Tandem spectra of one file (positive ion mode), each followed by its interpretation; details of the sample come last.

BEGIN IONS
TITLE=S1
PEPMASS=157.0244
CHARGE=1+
114.019 48 C4H4NO3+ (loss of HNCO)
139.014 22 C5H3N2O3+ (loss of H2O)
142.994 2
157.025 100 C5H5N2O4+ precursor
END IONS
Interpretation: C5H5N2O4+; most likely C5H4N2O4 as [M+H]+. No structure assigned. Elutes at 2.0 min.
Chance of each structure for C5H4N2O4 [M+H]+: 15% Orotic acid, O=C(O)c1cc(O)nc(O)n1; 5% 2,4-dihydroxypyrimidine-5-carboxylic acid, O=C(O)c1c[nH]c(=O)[nH]c1=O; 80% something else

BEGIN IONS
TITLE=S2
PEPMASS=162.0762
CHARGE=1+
80.050 10 C5H6N+ (loss of CH6O4)
81.034 5 C5H5O+ (loss of CH7NO3)
84.045 100 C4H6NO+ (loss of C2H6O3)
85.029 53 C4H5O2+ (loss of C2H7NO2)
86.061 5 C4H8NO+ (loss of C2H4O3)
96.045 28 C5H6NO+ (loss of CH6O3)
97.029 51 C5H5O2+ (loss of CH7NO2)
98.060 35 C5H8NO+ (loss of CH2O2 + H2O)
108.045 7 C6H6NO+ (loss of 3 H2O)
114.055 13 C5H8NO2+ (loss of CH4O2)
116.973 6
126.055 19 C6H8NO2+ (loss of 2 H2O)
127.040 7 C6H7O3+ (loss of H2O + NH3)
144.066 14 C6H10NO3+ (loss of H2O)
162.076 17 C6H12NO4+ precursor
END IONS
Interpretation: Composition C6H12NO4+; not identified further. Likely class: Organooxygen compounds. Elutes at 0.6 min.

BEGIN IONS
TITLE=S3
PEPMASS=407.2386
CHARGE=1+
85.029 42 C4H5O2+
144.103 5 C7H14NO2+
145.050 18 C6H9O4+
204.123 100 C9H18NO4+
205.128 4
END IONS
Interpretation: Composition C18H35N2O8+; not identified further. Elutes at 1.1 min.

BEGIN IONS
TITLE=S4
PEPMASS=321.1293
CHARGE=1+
96.045 3
97.040 100 C4H5N2O+
111.056 19 C5H7N2O+
123.055 17 C6H7N2O+ (loss of C6H14O7)
135.056 11 C7H7N2O+ (loss of C5H14O7)
137.072 13 C7H9N2O+ (loss of C5H12O7)
139.051 12 C6H7N2O2+ (loss of C6H14O6)
153.067 4
163.051 3
165.066 21 C8H9N2O2+ (loss of C4H12O6)
177.067 4
181.062 12
183.078 15
195.078 3
199.072 4 C8H11N2O4+ (loss of C4H10O4)
201.087 25 C8H13N2O4+ (loss of C4H8O4)
225.088 4 C10H13N2O4+ (loss of C2H8O4)
303.121 6
END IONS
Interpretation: C12H21N2O8+; most likely C12H20N2O8 as [M+H]+. No structure assigned. Elutes at 0.7 min.
Chance of each structure for C12H20N2O8 [M+H]+: 43% Fructosazine, OCC(O)C(O)C(O)c1cnc(C(O)C(O)C(O)CO)cn1; 14% OCC(O)C(O)C(O)c1cncc(C(O)C(O)C(O)CO)n1; 3% OCC(O)C(O)C(O)c1nccnc1C(O)C(O)C(O)CO; 40% something else

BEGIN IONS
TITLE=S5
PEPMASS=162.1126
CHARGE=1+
85.029 69 C4H5O2+ (loss of C3H11NO)
102.092 56 C5H12NO+ (loss of C2H4O2)
103.039 100 C4H7O3+ (loss of C3H9N)
162.113 24 C7H16NO3+ precursor
END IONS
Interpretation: Composition C7H16NO3+; not identified further. Elutes at 0.7 min.

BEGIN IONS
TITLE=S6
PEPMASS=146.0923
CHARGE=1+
83.061 12 C4H7N2+ (loss of CH5NO2)
86.060 100 C4H8NO+ (loss of CH4N2O)
87.045 18 C4H7O2+ (piece *CCCC(=O)O)
104.071 12 C4H10NO2+ (loss of CH2N2)
111.056 33 C5H7N2O+ (loss of H2O + NH3)
128.082 7 C5H10N3O+ (loss of H2O)
146.093 16 C5H12N3O2+ precursor
END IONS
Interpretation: C5H11N3O2, seen as [M+H]+. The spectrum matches 4-guanidinobutanoic acid, NC(N)=NCCCC(=O)O (MSI level 2). Class: Organic acids and derivatives / Carboxylic acids and derivatives. Elutes at 1.1 min.

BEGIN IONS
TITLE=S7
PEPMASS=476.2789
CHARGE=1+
84.045 8 C4H6NO+
116.018 22 C4H6NOS+
130.050 35 C5H8NO3+
144.012 33 C5H6NO2S+
160.116 40 C8H18NS+
162.022 100 C5H8NO3S+
168.139 13 C10H18NO+
214.144 44 C11H20NO3+
246.116 63 C11H20NO3S+
END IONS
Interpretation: Composition C22H42N3O6S+; not identified further. Likely class: Carboxylic acids and derivatives. Elutes at 9.4 min.

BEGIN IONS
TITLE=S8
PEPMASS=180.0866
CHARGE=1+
80.050 6 C5H6N+ (loss of CH8O5)
81.034 4 C5H5O+ (loss of CH9NO4)
84.045 100 C4H6NO+ (loss of C2H8O4)
85.029 35 C4H5O2+ (loss of C2H9NO3)
86.060 5 C4H8NO+ (loss of C2H6O4)
96.045 27 C5H6NO+ (loss of CH8O4)
97.029 36 C5H5O2+ (loss of CH9NO3)
98.061 35 C5H8NO+ (loss of CH6O4)
99.045 3
108.045 7 C6H6NO+ (loss of H8O4)
109.029 4
114.056 14 C5H8NO2+ (loss of CH6O3)
126.055 17 C6H8NO2+ (loss of 3 H2O)
127.040 4
144.066 13 C6H10NO3+ (loss of 2 H2O)
162.076 11 C6H12NO4+ (loss of H2O)
END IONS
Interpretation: C6H14NO5+; most likely C6H13NO5 as [M+H]+. No structure assigned. Likely class: Organooxygen compounds. Elutes at 0.6 min.
Chance of each structure for C6H13NO5 [M+H]+: 17% 2-amino-3,4,5,6-tetrahydroxyhexanal, NC(C=O)C(O)C(O)C(O)CO; 11% Glucosamine, NC1C(O)OC(CO)C(O)C1O; 72% something else

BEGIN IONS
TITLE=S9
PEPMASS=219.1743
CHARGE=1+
84.960 37
92.050 4
117.040 5
119.087 23 C9H11+ (loss of C6H12O)
121.102 23 C9H13+ (loss of C6H10O)
125.005 5
130.980 6
133.102 18 C10H13+ (loss of C5H10O)
161.133 5 C12H17+ (loss of C3H6O)
188.121 6
203.143 100 C14H19O+ (loss of CH4)
219.175 73 C15H23O+ precursor
END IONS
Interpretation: Composition C15H23O+; not identified further. Elutes at 10.1 min.
Chance of each structure for C15H24O2 [M+H-H2O]+: 30% 3,5-Di-tert-butyl-4-hydroxybenzyl alcohol, CC(C)(C)c1cc(CO)cc(C(C)(C)C)c1O; 70% something else

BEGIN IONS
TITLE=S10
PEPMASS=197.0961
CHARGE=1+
81.070 4 C6H9+ (loss of C8H4O)
88.969 5
90.949 40
91.055 7 C7H7+ (loss of C7H6O)
91.956 31
95.050 22 C6H7O+ (loss of C8H6)
98.981 4
99.905 4
103.957 5
104.964 48
105.034 100 C7H5O+ (loss of C7H8)
109.066 4 C7H9O+ (loss of C7H4)
118.943 6
119.050 34 C8H7O+ (loss of C6H6)
119.951 19
122.975 9
132.904 18
END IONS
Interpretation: C14H13O+; most likely C14H12O as [M+H]+. No structure assigned. Likely class: Benzene and substituted derivatives. Elutes at 9.8 min.
Chance of each structure for C14H12O [M+H]+: 7% 4-Methylbenzophenone, Cc1ccc(C(=O)c2ccccc2)cc1; 3% (3-methylphenyl)-phenylmethanone, Cc1cccc(C(=O)c2ccccc2)c1; 90% something else

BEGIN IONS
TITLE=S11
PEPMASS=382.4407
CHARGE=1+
63.004 1
74.027 1
74.091 1
84.960 1
129.033 2
142.160 6 C9H20N+
159.032 1
159.059 1
186.223 3 C12H28N+ (loss of C14H28)
247.747 2
262.186 2
282.317 3 C19H40N+ (loss of C7H16)
326.380 6 C22H48N+ (loss of C4H8)
382.441 100 C26H56N+ precursor
END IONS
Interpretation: Composition C26H56N+; not identified further. Likely class: Organonitrogen compounds. Elutes at 10.1 min.

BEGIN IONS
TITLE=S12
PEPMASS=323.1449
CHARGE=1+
82.053 26
83.061 29 C4H7N2+
84.045 17 C4H6NO+
95.061 10 C5H7N2+
96.045 8 C5H6NO+
97.029 13 C5H5O2+
97.040 11 C4H5N2O+
97.077 6 C5H9N2+
108.045 9 C6H6NO+
113.071 13 C5H9N2O+
123.056 12 C6H7N2O+
124.064 6
125.071 100 C6H9N2O+ (loss of C6H14O7)
126.056 5 C6H8NO2+ (loss of C6H15NO6)
129.056 9 C6H9O3+ (loss of C6H14N2O5)
137.071 13 C7H9N2O+ (loss of C5H14O7)
138.056 6 C7H8NO2+ (loss of C5H15NO6)
144.067 8 C6H10NO3+ (loss of C6H13NO5)
149.071 21 C8H9N2O+ (loss of C4H14O7)
167.082 35 C8H11N2O2+ (loss of C4H12O6)
184.084 47 C8H12N2O3+•
185.092 49 C8H13N2O3+ (loss of C4H10O5)
203.103 47 C8H15N2O4+ (loss of C4H8O4)
209.093 6 C10H13N2O3+ (loss of C2H10O5)
227.103 13 C10H15N2O4+ (loss of C2H8O4)
287.126 7
288.110 6
305.136 6
END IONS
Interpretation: C12H23N2O8+; most likely C12H22N2O8 as [M+H]+. No structure assigned. Elutes at 0.6 min.

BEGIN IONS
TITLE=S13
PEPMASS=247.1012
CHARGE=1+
99.027 11 C5H7S+ (loss of C7H8N4)
107.061 5 C6H7N2+ (loss of C6H8N2S)
122.072 19 C6H8N3+ (loss of C6H7NS)
126.037 100 C6H8NS+ (loss of C6H7N3)
146.072 5 C8H8N3+ (loss of C4H7NS)
147.068 4 C7H7N4+ (loss of C5H8S)
148.088 4 C8H10N3+ (loss of C4H5NS)
149.082 19 C7H9N4+ (loss of C5H6S)
189.114 10 C10H13N4+ (loss of C2H2S)
219.070 9 C10H11N4S+ (loss of C2H4)
247.102 10 C12H15N4S+ precursor
END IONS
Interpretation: Composition C12H15N4S+; not identified further. Elutes at 0.7 min.

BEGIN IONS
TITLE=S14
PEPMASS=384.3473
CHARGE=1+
79.055 11 C6H7+
81.070 37 C6H9+
83.086 65 C6H11+
85.102 12 C6H13+
86.061 13 C4H8NO+
93.070 28 C7H9+
95.086 77 C7H11+
97.065 24 C6H9O+
97.101 100 C7H13+
100.076 44 C5H10NO+
107.086 30 C8H11+
109.101 52 C8H13+
111.081 32 C7H11O+
111.117 48 C8H15+
114.092 40 C6H12NO+
121.101 51 C9H13+
123.118 23 C9H15+
125.097 23 C8H13O+
125.134 13 C9H17+
128.108 16 C7H14NO+
135.117 52 C10H15+
139.113 11 C9H15O+
142.123 7 C8H16NO+
149.133 44 C11H17+
163.148 20 C12H19+
177.165 9 C13H21+
303.307 15
321.318 12
END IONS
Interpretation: C23H46NO3+; most likely C23H45NO3 as [M+H]+. No structure assigned. Likely class: Fatty Acyls. Elutes at 10.8 min.
Chance of each structure for C23H45NO3 [M+H]+: 13% 23-amino-23-oxotricosanoic acid, NC(=O)CCCCCCCCCCCCCCCCCCCCCC(=O)O; 87% something else

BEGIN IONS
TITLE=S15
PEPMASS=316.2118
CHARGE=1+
84.081 4 C5H10N+
102.092 100 C5H12NO+
115.040 4
123.118 23 C9H15+ (loss of C7H15NO5)
END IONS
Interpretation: C16H30NO5+; most likely C16H29NO5 as [M+H]+. No structure assigned. Likely class: Fatty Acyls. Elutes at 5.8 min.
Chance of each structure for C16H29NO5 [M+H]+: 11% COC(=O)CCC(=O)OCCN1C(C)(C)CC(O)CC1(C)C; 3% CC1(C)CC(OC(=O)CCCC(=O)O)CC(C)(C)N1CCO (in silico); 3% COC(=O)CCC(=O)OC1CC(C)(C)N(CCO)C(C)(C)C1 (in silico); 83% something else

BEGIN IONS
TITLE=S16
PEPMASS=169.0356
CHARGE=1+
76.922 5
91.956 7
96.020 23 C3H2N3O+ (loss of C2H3NO2)
98.036 37 C3H4N3O+ (loss of C2HNO2)
116.144 7
124.015 12 C4H2N3O2+ (loss of CH3NO)
126.031 50 C4H4N3O2+ (loss of HNCO)
137.012 5
141.041 100 C4H5N4O2+ (loss of CO)
152.010 26
169.037 48 C5H5N4O3+ precursor
END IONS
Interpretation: C5H4N4O3, seen as [M+H]+. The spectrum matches Uric acid, O=c1[nH]c(=O)c2[nH]c(=O)[nH]c2[nH]1 (MSI level 2). Belongs to Organoheterocyclic compounds / Imidazopyrimidines. Elutes at 1.6 min.

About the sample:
Mass spectrometer: Thermo Fusion
This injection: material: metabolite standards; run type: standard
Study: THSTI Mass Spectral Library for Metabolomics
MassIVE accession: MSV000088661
